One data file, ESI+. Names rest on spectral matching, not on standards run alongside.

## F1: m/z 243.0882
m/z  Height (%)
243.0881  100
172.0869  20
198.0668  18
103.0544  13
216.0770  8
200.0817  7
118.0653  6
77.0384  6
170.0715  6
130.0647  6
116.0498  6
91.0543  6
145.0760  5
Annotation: C12H10N4O2, seen as [M+H]+. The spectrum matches lumichrome, Cc1cc2nc3[nH]c(=O)[nH]c(=O)c3nc2cc1C (MSI level 2). (Pteridines and derivatives). RT 9.2 min.
Peak assignments: 243.0881 = C12H11N4O2+ precursor; 216.0770 = C11H10N3O2+; 200.0817 = C11H10N3O+; 198.0668 = C11H8N3O+; 172.0869 = C10H10N3+; 170.0715 = C10H8N3+; 145.0760 = C9H9N2+; 130.0647 = C9H8N+; 118.0653 = C8H8N+; 116.0498 = C8H6N+; 103.0544 = C8H7+; 91.0543 = C7H7+

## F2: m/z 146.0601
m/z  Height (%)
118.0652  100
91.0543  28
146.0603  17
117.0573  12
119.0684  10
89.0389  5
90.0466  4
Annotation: The ion is C9H8NO+. Estimated probability 1.00. RT 8.8 min.
Peak assignments: 146.0603 = C9H8NO+ precursor; 118.0652 = C8H8N+; 117.0573 = C8H7N+•; 91.0543 = C7H7+; 89.0389 = C7H5+

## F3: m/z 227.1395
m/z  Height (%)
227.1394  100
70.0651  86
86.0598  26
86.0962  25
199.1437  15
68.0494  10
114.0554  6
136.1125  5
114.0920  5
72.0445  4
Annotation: Ion C11H19N2O3+, likely [M+H]+ of C11H18N2O3; structure open. Class: Carboxylic acids and derivatives. Estimated probability 0.91. RT 6.9 min.
Peak assignments: 227.1394 = C11H19N2O3+ precursor; 199.1437 = C10H19N2O2+; 136.1125 = C9H14N+; 114.0920 = C6H12NO+; 114.0554 = C5H8NO2+; 86.0962 = C5H12N+; 86.0598 = C4H8NO+; 72.0445 = C3H6NO+; 70.0651 = C4H8N+; 68.0494 = C4H6N+
Ranked candidates for C11H18N2O3 [M+H]+: CC(C)CC1NC(=O)C2C(O)CCN2C1=O, p=0.08; cyclo(2-Hydroxy-Pro-Leu), CC(C)CC1NC(=O)C2(O)CCCN2C1=O, p=0.07; not listed, p=0.85

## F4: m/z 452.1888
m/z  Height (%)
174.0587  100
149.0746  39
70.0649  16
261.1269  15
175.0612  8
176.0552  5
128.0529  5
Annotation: Unknown. RT 7.3 min.

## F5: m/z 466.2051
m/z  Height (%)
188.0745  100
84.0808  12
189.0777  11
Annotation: Not annotated. RT 7.6 min.

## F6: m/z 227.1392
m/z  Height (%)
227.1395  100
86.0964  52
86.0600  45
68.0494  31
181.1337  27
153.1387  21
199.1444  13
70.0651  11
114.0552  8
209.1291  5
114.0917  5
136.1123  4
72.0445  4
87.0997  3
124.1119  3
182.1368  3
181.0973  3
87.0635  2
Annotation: The ion is C11H19N2O3+. Class: Carboxylic acids and derivatives. Estimated probability 1.00. RT 7.0 min.
Peak assignments: 227.1395 = C11H19N2O3+ precursor; 209.1291 = C11H17N2O2+; 199.1444 = C10H19N2O2+; 181.1337 = C10H17N2O+; 181.0973 = C9H13N2O2+; 153.1387 = C9H17N2+; 136.1123 = C9H14N+; 124.1119 = C8H14N+; 114.0917 = C6H12NO+; 114.0552 = C5H8NO2+; 86.0964 = C5H12N+; 86.0600 = C4H8NO+; 72.0445 = C3H6NO+; 70.0651 = C4H8N+; 68.0494 = C4H6N+

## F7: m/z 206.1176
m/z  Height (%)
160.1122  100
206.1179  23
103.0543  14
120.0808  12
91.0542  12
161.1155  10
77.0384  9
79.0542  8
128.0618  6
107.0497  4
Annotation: The ion is C12H16NO2+. Class: Carboxylic acids and derivatives. Estimated probability 1.00. RT 7.6 min.
Peak assignments: 206.1179 = C12H16NO2+ precursor; 160.1122 = C11H14N+; 120.0808 = C8H10N+; 107.0497 = C7H7O+; 103.0543 = C8H7+; 91.0542 = C7H7+; 79.0542 = C6H7+; 77.0384 = C6H5+

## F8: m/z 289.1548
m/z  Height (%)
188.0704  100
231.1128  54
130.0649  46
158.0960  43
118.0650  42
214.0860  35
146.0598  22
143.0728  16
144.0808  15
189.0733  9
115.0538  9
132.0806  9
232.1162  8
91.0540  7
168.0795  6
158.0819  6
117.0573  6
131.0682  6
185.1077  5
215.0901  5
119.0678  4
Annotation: Level 3: C16H20N2O3 | [M+H]+ | c1ccc2c(CC(NC(C)CC(C)=O)C(=O)O)c[nH]c2c1 or isomer. RT 7.6 min.
Peak assignments: 231.1128 = C13H15N2O2+; 214.0860 = C13H12NO2+; 188.0704 = C11H10NO2+; 185.1077 = C12H13N2+; 158.0960 = C11H12N+; 146.0598 = C9H8NO+; 144.0808 = C10H10N+; 143.0728 = C10H9N+•; 132.0806 = C9H10N+; 130.0649 = C9H8N+; 118.0650 = C8H8N+

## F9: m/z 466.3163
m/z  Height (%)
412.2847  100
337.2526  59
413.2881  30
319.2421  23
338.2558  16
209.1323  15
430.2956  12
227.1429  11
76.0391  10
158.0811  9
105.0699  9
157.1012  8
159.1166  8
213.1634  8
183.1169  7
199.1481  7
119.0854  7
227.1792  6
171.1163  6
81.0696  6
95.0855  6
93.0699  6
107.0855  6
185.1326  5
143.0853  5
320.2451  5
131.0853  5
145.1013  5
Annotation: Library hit: glycocholic acid; C26H43NO6; [M+H]+; CC(CCC(=O)NCC(=O)O)C1CCC2C3C(O)CC4CC(O)CCC4(C)C3CC(O)C12C. Class: Lipids and lipid-like molecules / Steroids and steroid derivatives. RT 12.0 min.
Peak assignments: 430.2956 = C26H40NO4+; 412.2847 = C26H38NO3+; 337.2526 = C24H33O+; 319.2421 = C24H31+; 227.1792 = C17H23+; 227.1429 = C16H19O+; 213.1634 = C16H21+; 209.1323 = C16H17+; 199.1481 = C15H19+; 185.1326 = C14H17+; 183.1169 = C14H15+; 171.1163 = C13H15+; 159.1166 = C12H15+; 158.0811 = C7H12NO3+ from *C(C)CCC(=O)NCC(=O)O; 157.1012 = C12H13+; 145.1013 = C11H13+; 143.0853 = C11H11+; 131.0853 = C10H11+; 119.0854 = C9H11+; 107.0855 = C8H11+; 105.0699 = C8H9+; 95.0855 = C7H11+; 93.0699 = C7H9+; 81.0696 = C6H9+; 76.0391 = C2H6NO2+

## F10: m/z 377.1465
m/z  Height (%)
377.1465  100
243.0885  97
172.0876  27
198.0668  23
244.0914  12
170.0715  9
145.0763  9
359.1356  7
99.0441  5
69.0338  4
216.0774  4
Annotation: Tentative: Riboflavin (C17H20N4O6, [M+H]+), OC(CO)C(O)C(O)Cn1c2nc(=O)[nH]c(=O)c-2nc2cc(C)c(C)cc21, or a close isomer. (Organoheterocyclic compounds / Pteridines and derivatives). RT 7.6 min.
Peak assignments: 377.1465 = C17H21N4O6+ precursor; 359.1356 = C17H19N4O5+; 243.0885 = C12H11N4O2+; 198.0668 = C11H8N3O+; 172.0876 = C10H10N3+; 99.0441 = C5H7O2+; 69.0338 = C4H5O+

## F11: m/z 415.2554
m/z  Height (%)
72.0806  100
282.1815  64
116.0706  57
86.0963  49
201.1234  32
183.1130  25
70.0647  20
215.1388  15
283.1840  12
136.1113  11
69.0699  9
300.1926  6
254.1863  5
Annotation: Ion C19H35N4O6+, likely [M+H]+ of C19H34N4O6; structure open. Class: Polypeptides. Estimated probability 1.00. RT 7.0 min.
Peak assignments: 300.1926 = C14H26N3O4+; 282.1815 = C14H24N3O3+; 254.1863 = C13H24N3O2+; 215.1388 = C10H19N2O3+; 201.1234 = C9H17N2O3+; 183.1130 = C9H15N2O2+; 136.1113 = C9H14N+; 116.0706 = C5H10NO2+; 86.0963 = C5H12N+; 72.0806 = C4H10N+; 70.0647 = C4H8N+; 69.0699 = C5H9+
Ranked candidates for C19H34N4O6 [M+H]+: CCC(C)C(N)C(=O)NC(CO)C(=O)NC(C(=O)N1CCCC1C(=O)O)C(C)C (in silico), p=0.16; not listed, p=0.84

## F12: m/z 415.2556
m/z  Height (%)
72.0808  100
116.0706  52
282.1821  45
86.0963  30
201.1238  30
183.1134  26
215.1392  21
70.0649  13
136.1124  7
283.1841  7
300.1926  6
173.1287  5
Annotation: Ion C19H35N4O6+, likely [M+H]+ of C19H34N4O6; structure open. Class: Polypeptides. Estimated probability 1.00. RT 7.1 min.
Peak assignments: 300.1926 = C14H26N3O4+; 282.1821 = C14H24N3O3+; 215.1392 = C10H19N2O3+; 201.1238 = C9H17N2O3+; 183.1134 = C9H15N2O2+; 173.1287 = C8H17N2O2+; 136.1124 = C9H14N+; 116.0706 = C5H10NO2+; 86.0963 = C5H12N+; 72.0808 = C4H10N+; 70.0649 = C4H8N+
Ranked candidates for C19H34N4O6 [M+H]+: CCC(C)C(N)C(=O)NC(CO)C(=O)NC(C(=O)N1CCCC1C(=O)O)C(C)C (in silico), p=0.16; not listed, p=0.84

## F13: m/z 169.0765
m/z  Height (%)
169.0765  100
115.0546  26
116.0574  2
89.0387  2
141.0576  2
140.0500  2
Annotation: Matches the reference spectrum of Norharman. Formula C11H8N2, ion [M+H]+, structure c1ccc2c(c1)[nH]c1cnccc12. (Organoheterocyclic compounds / Indoles and derivatives). RT 7.6 min.
Peak assignments: 169.0765 = C11H9N2+ precursor; 140.0500 = C10H6N+; 115.0546 = C9H7+; 89.0387 = C7H5+

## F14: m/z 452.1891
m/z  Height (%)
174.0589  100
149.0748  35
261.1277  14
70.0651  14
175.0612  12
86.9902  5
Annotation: Unknown. RT 7.2 min.

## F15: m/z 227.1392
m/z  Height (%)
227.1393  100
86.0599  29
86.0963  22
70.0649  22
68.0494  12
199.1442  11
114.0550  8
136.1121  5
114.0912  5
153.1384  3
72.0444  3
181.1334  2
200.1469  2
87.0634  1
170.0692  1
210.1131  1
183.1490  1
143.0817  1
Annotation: Level 2: cyclo(L-Leu-L-4-Hyp) | C11H18N2O3 | [M+H]+ | CC(C)CC1NC(=O)C2CC(O)CN2C1=O A positional isomer or stereoisomer could give the same spectrum. Compound class: Organic acids and derivatives / Carboxylic acids and derivatives. RT 7.0 min.
Peak assignments: 227.1393 = C11H19N2O3+ precursor; 210.1131 = C11H16NO3+; 199.1442 = C10H19N2O2+; 183.1490 = C10H19N2O+; 181.1334 = C10H17N2O+; 153.1384 = C9H17N2+; 143.0817 = C6H11N2O2+; 136.1121 = C9H14N+; 114.0912 = C6H12NO+; 114.0550 = C5H8NO2+; 86.0963 = C5H12N+; 86.0599 = C4H8NO+; 72.0444 = C3H6NO+; 70.0649 = C4H8N+; 68.0494 = C4H6N+

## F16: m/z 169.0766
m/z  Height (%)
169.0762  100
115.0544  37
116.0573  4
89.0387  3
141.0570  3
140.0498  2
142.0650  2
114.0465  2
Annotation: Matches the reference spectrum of Norharman. Formula C11H8N2, ion [M+H]+, structure c1ccc2c(c1)[nH]c1cnccc12. Belongs to Organoheterocyclic compounds / Indoles and derivatives. RT 7.6 min.
Peak assignments: 169.0762 = C11H9N2+ precursor; 142.0650 = C10H8N+; 140.0498 = C10H6N+; 115.0544 = C9H7+; 89.0387 = C7H5+

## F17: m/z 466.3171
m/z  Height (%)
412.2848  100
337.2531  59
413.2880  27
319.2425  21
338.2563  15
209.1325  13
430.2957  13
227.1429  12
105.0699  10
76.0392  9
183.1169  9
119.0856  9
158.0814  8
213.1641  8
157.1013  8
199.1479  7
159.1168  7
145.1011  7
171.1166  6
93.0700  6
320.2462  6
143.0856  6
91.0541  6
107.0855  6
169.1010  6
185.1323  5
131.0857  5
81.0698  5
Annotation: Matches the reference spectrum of glycocholic acid. Formula C26H43NO6, ion [M+H]+, structure CC(CCC(=O)NCC(=O)O)C1CCC2C3C(O)CC4CC(O)CCC4(C)C3CC(O)C12C. Class: Steroids and steroid derivatives. RT 12.1 min.
Peak assignments: 430.2957 = C26H40NO4+; 412.2848 = C26H38NO3+; 337.2531 = C24H33O+; 319.2425 = C24H31+; 227.1429 = C16H19O+; 213.1641 = C16H21+; 209.1325 = C16H17+; 199.1479 = C15H19+; 185.1323 = C14H17+; 183.1169 = C14H15+; 171.1166 = C13H15+; 169.1010 = C13H13+; 159.1168 = C12H15+; 158.0814 = C7H12NO3+ from *C(C)CCC(=O)NCC(=O)O; 157.1013 = C12H13+; 145.1011 = C11H13+; 143.0856 = C11H11+; 131.0857 = C10H11+; 119.0856 = C9H11+; 107.0855 = C8H11+; 105.0699 = C8H9+; 93.0700 = C7H9+; 81.0698 = C6H9+; 76.0392 = C2H6NO2+

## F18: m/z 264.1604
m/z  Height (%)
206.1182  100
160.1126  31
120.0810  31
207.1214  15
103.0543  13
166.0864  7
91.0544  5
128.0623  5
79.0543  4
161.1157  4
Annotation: Ion C15H22NO3+, likely [M+H]+ of C15H21NO3; structure open. Class: Carboxylic acids and derivatives. Estimated probability 0.99. RT 7.6 min.
Peak assignments: 206.1182 = C12H16NO2+; 166.0864 = C9H12NO2+; 160.1126 = C11H14N+; 120.0810 = C8H10N+; 103.0543 = C8H7+; 91.0544 = C7H7+; 79.0543 = C6H7+
Ranked candidates for C15H21NO3 [M+H]+: CC(=O)CC(C)(C)NC(Cc1ccccc1)C(=O)O (in silico), p=0.11; not listed, p=0.89

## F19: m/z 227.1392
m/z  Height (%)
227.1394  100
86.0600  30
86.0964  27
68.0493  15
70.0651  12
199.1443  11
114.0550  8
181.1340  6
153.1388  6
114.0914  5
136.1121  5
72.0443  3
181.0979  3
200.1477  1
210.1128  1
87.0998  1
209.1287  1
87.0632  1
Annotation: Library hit: cyclo(L-Leu-L-4-Hyp); C11H18N2O3; [M+H]+; CC(C)CC1NC(=O)C2CC(O)CN2C1=O. Regioisomers cannot be ruled out by MS2. Belongs to Organic acids and derivatives > Carboxylic acids and derivatives. RT 7.0 min.
Peak assignments: 227.1394 = C11H19N2O3+ precursor; 210.1128 = C11H16NO3+; 199.1443 = C10H19N2O2+; 181.1340 = C10H17N2O+; 153.1388 = C9H17N2+; 136.1121 = C9H14N+; 114.0914 = C6H12NO+; 114.0550 = C5H8NO2+; 86.0964 = C5H12N+; 86.0600 = C4H8NO+; 72.0443 = C3H6NO+; 68.0493 = C4H6N+

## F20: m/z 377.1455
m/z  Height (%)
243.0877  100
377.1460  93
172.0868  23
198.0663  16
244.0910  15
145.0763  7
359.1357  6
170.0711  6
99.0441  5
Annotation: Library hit: Riboflavin; C17H20N4O6; [M+H]+; OC(CO)C(O)C(O)Cn1c2nc(=O)[nH]c(=O)c-2nc2cc(C)c(C)cc21. Class: Pteridines and derivatives. RT 7.7 min.
Peak assignments: 377.1460 = C17H21N4O6+ precursor; 198.0663 = C11H8N3O+; 172.0868 = C10H10N3+; 170.0711 = C10H8N3+; 145.0763 = C9H9N2+; 99.0441 = C5H7O2+

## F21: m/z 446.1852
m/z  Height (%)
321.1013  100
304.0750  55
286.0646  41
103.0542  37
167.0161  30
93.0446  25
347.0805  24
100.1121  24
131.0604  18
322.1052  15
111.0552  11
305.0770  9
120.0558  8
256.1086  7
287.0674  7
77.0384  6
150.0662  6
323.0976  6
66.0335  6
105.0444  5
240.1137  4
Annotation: Ion C21H28N5O4S+, likely [M+H]+ of C21H27N5O4S; structure open. Class: Benzene and substituted derivatives. Estimated probability 0.99. RT 12.2 min.
Peak assignments: 347.0805 = C15H15N4O4S+; 321.1013 = C14H17N4O3S+; 304.0750 = C14H14N3O3S+; 286.0646 = C14H12N3O2S+; 167.0161 = C8H7O2S+; 150.0662 = C7H8N3O+; 131.0604 = C8H7N2+; 120.0558 = C6H6N3+; 111.0552 = C5H7N2O+; 105.0444 = C6H5N2+; 103.0542 = C8H7+; 100.1121 = C6H14N+; 93.0446 = C5H5N2+; 77.0384 = C6H5+; 66.0335 = C4H4N+

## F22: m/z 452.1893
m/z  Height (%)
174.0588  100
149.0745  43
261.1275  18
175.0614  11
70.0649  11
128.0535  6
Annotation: Not annotated. RT 7.2 min.

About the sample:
Organisms in the study include: Alphaproteobacteria, Gammaproteobacteria, Epsilonproteobacteria, Rubrobacteridae
MS platform: maXis
Study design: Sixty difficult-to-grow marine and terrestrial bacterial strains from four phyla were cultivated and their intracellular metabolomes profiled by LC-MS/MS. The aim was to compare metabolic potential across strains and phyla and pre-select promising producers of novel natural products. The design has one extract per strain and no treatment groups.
Material: bacterial cells
Extract: acetone extract of biomass
Method: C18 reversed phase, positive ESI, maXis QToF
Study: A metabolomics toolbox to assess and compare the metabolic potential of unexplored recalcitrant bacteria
